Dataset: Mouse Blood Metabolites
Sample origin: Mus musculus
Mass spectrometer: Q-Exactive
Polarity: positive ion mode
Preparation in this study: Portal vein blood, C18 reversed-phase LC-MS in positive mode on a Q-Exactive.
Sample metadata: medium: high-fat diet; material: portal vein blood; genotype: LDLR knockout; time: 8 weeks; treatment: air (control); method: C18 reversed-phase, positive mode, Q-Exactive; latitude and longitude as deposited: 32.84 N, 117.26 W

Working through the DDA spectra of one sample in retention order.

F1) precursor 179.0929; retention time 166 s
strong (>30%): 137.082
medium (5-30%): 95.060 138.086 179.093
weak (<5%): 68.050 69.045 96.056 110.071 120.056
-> Composition C8H11N4O+; not identified further. Estimated probability 1.00.
Fragment ions: 68.050 C4H6N+; 95.060 C5H7N2+; 120.056 C6H6N3+; 137.082 C6H9N4+; 179.093 precursor

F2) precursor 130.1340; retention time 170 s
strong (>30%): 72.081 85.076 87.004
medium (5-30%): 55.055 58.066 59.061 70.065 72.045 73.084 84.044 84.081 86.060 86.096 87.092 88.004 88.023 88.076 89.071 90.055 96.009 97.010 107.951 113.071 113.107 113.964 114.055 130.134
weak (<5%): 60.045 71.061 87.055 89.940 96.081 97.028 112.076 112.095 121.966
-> C6H16N3+; most likely C6H15N3 as [M+H]+. No structure assigned. Estimated probability 0.96.
Candidates for C6H15N3 [M+H]+, with the chance of each: N=CCNCCCCN (in silico) (0.17); other (0.83)
Fragment ions: 55.055 C4H7+; 58.066 C3H8N+; 59.061 C2H7N2+; 70.065 C4H8N+; 72.081 C4H10N+; 84.081 C5H10N+; 85.076 C4H9N2+; 86.096 C5H12N+; 87.092 C4H11N2+; 113.107 C6H13N2+; 130.134 precursor

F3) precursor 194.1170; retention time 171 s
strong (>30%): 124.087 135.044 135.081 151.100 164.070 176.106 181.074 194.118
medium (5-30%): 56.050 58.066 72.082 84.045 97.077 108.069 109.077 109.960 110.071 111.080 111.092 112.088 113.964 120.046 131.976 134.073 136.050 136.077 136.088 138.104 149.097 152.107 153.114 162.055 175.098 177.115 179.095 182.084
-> Tentative composition C11H16NO2+. Estimated probability 0.71.
Candidates for C11H15NO2 [M+H]+, with the chance of each: Methedrone, CNC(C)C(=O)c1ccc(OC)cc1 (0.17); 2-amino-1-(4-methoxyphenyl)butan-1-one, CCC(N)C(=O)c1ccc(OC)cc1 (0.07); other (0.76)
Fragment ions: 56.050 C3H6N+; 58.066 C3H8N+; 72.082 C4H10N+; 84.045 C4H6NO+; 111.080 C7H11O+; 135.044 C8H7O2+; 135.081 C9H11O+; 149.097 C10H13O+; 152.107 C9H14NO+; 164.070 C9H10NO2+; 176.106 C11H14NO+; 194.118 precursor

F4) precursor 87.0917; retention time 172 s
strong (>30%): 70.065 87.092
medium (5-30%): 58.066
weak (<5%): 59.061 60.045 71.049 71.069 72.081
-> Composition C4H11N2+; not identified further. Possibly formed in the source. Estimated probability 1.00.
Fragment ions: 58.066 C3H8N+; 59.061 C2H7N2+; 70.065 C4H8N+; 87.092 precursor

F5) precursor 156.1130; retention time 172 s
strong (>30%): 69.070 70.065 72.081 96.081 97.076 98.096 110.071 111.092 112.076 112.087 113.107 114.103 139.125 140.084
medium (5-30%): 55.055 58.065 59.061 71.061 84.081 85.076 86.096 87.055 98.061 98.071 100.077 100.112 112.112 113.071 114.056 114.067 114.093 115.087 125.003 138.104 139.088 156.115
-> Composition C7H14N3O+; not identified further. Estimated probability 0.97.
Fragment ions: 55.055 C4H7+; 58.065 C3H8N+; 59.061 C2H7N2+; 69.070 C5H9+; 70.065 C4H8N+; 71.061 C3H7N2+; 72.081 C4H10N+; 84.081 C5H10N+; 85.076 C4H9N2+; 86.096 C5H12N+; 87.055 C3H7N2O+; 96.081 C6H10N+; 97.076 C5H9N2+; 98.061 C5H8NO+; 98.071 C4H8N3+; 98.096 C6H12N+; 100.077 C5H10NO+; 100.112 C6H14N+; 110.071 C5H8N3+; 111.092 C6H11N2+; 112.076 C6H10NO+; 112.087 C5H10N3+; 113.071 C5H9N2O+; 113.107 C6H13N2+; 114.067 C4H8N3O+; 114.093 C6H12NO+; 114.103 C5H12N3+; 115.087 C5H11N2O+; 156.115 precursor

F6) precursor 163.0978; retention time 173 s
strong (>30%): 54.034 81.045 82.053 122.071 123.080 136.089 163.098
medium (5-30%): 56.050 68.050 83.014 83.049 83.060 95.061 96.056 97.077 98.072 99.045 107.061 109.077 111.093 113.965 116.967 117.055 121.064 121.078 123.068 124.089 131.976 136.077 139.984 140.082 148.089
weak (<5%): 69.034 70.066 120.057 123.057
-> Composition C8H11N4+; not identified further. Estimated probability 1.00.
Fragment ions: 54.034 C3H4N+; 56.050 C3H6N+; 68.050 C4H6N+; 70.066 C4H8N+; 81.045 C4H5N2+; 83.060 C4H7N2+; 95.061 C5H7N2+; 96.056 C4H6N3+; 97.077 C5H9N2+; 98.072 C4H8N3+; 107.061 C6H7N2+; 109.077 C6H9N2+; 120.057 C6H6N3+; 122.071 C6H8N3+; 163.098 precursor

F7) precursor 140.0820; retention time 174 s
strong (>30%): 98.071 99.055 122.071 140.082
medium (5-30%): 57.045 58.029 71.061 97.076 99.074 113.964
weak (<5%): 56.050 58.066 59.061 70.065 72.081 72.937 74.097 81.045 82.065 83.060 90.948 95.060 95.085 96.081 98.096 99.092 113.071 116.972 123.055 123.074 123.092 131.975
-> Composition C6H10N3O+; not identified further. Class: Organonitrogen compounds. Estimated probability 0.99.
Fragment ions: 56.050 C3H6N+; 57.045 C2H5N2+; 58.029 C2H4NO+; 71.061 C3H7N2+; 72.081 C4H10N+; 83.060 C4H7N2+; 97.076 C5H9N2+; 98.071 C4H8N3+; 99.055 C4H7N2O+; 122.071 C6H8N3+; 123.055 C6H7N2O+; 140.082 precursor

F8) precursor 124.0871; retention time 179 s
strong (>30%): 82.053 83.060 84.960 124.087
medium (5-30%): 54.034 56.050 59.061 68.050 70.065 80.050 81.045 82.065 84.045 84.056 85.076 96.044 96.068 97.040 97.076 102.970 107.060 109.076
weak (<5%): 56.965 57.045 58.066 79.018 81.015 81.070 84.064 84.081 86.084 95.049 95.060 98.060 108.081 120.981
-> Composition C6H10N3+; not identified further. Estimated probability 0.95.
Fragment ions: 54.034 C3H4N+; 56.050 C3H6N+; 57.045 C2H5N2+; 58.066 C3H8N+; 59.061 C2H7N2+; 68.050 C4H6N+; 70.065 C4H8N+; 80.050 C5H6N+; 81.045 C4H5N2+; 82.065 C5H8N+; 83.060 C4H7N2+; 84.056 C3H6N3+; 84.081 C5H10N+; 85.076 C4H9N2+; 95.060 C5H7N2+; 97.076 C5H9N2+; 107.060 C6H7N2+; 124.087 precursor

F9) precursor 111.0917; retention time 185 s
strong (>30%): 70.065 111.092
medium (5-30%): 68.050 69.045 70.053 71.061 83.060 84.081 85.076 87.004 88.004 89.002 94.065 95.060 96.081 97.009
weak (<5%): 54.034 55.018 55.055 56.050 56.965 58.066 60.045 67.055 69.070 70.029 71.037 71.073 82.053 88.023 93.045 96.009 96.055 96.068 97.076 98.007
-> Composition C6H11N2+; not identified further. Estimated probability 1.00.
Fragment ions: 54.034 C3H4N+; 55.055 C4H7+; 56.050 C3H6N+; 58.066 C3H8N+; 67.055 C5H7+; 68.050 C4H6N+; 69.045 C3H5N2+; 70.065 C4H8N+; 71.061 C3H7N2+; 83.060 C4H7N2+; 84.081 C5H10N+; 85.076 C4H9N2+; 94.065 C6H8N+; 95.060 C5H7N2+; 97.076 C5H9N2+; 111.092 precursor

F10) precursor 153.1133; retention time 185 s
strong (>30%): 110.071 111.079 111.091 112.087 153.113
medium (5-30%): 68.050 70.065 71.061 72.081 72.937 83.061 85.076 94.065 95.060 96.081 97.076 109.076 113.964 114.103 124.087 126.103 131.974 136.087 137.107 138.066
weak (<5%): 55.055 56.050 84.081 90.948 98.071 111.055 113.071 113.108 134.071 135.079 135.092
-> Composition C7H13N4+; not identified further. Estimated probability 1.00.
Fragment ions: 55.055 C4H7+; 68.050 C4H6N+; 70.065 C4H8N+; 71.061 C3H7N2+; 72.081 C4H10N+; 83.061 C4H7N2+; 85.076 C4H9N2+; 94.065 C6H8N+; 95.060 C5H7N2+; 96.081 C6H10N+; 97.076 C5H9N2+; 98.071 C4H8N3+; 109.076 C6H9N2+; 110.071 C5H8N3+; 111.091 C6H11N2+; 112.087 C5H10N3+; 113.108 C6H13N2+; 114.103 C5H12N3+; 124.087 C6H10N3+; 126.103 C6H12N3+; 136.087 C7H10N3+; 153.113 precursor

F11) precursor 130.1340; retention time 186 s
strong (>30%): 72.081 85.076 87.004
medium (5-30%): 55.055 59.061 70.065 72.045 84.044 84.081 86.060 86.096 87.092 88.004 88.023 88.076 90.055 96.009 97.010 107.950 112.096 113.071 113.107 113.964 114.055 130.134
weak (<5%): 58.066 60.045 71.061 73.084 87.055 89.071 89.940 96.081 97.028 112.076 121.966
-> C6H16N3+; most likely C6H15N3 as [M+H]+. No structure assigned. Estimated probability 0.96.
Candidates for C6H15N3 [M+H]+, with the chance of each: N=CCNCCCCN (in silico) (0.17); other (0.83)
Fragment ions: 55.055 C4H7+; 58.066 C3H8N+; 59.061 C2H7N2+; 70.065 C4H8N+; 72.081 C4H10N+; 84.081 C5H10N+; 85.076 C4H9N2+; 86.096 C5H12N+; 87.092 C4H11N2+; 113.107 C6H13N2+; 130.134 precursor

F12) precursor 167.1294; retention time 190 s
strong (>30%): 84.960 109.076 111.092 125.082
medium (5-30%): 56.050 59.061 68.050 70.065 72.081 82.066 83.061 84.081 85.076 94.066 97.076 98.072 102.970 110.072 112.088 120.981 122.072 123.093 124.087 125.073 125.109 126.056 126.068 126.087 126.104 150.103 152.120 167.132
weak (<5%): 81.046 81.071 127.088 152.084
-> Composition C8H15N4+; not identified further. Estimated probability 0.99.
Fragment ions: 56.050 C3H6N+; 59.061 C2H7N2+; 68.050 C4H6N+; 70.065 C4H8N+; 72.081 C4H10N+; 81.046 C4H5N2+; 81.071 C6H9+; 82.066 C5H8N+; 83.061 C4H7N2+; 84.081 C5H10N+; 85.076 C4H9N2+; 94.066 C6H8N+; 97.076 C5H9N2+; 98.072 C4H8N3+; 109.076 C6H9N2+; 110.072 C5H8N3+; 111.092 C6H11N2+; 112.088 C5H10N3+; 122.072 C6H8N3+; 124.087 C6H10N3+; 125.082 C5H9N4+; 150.103 C8H12N3+
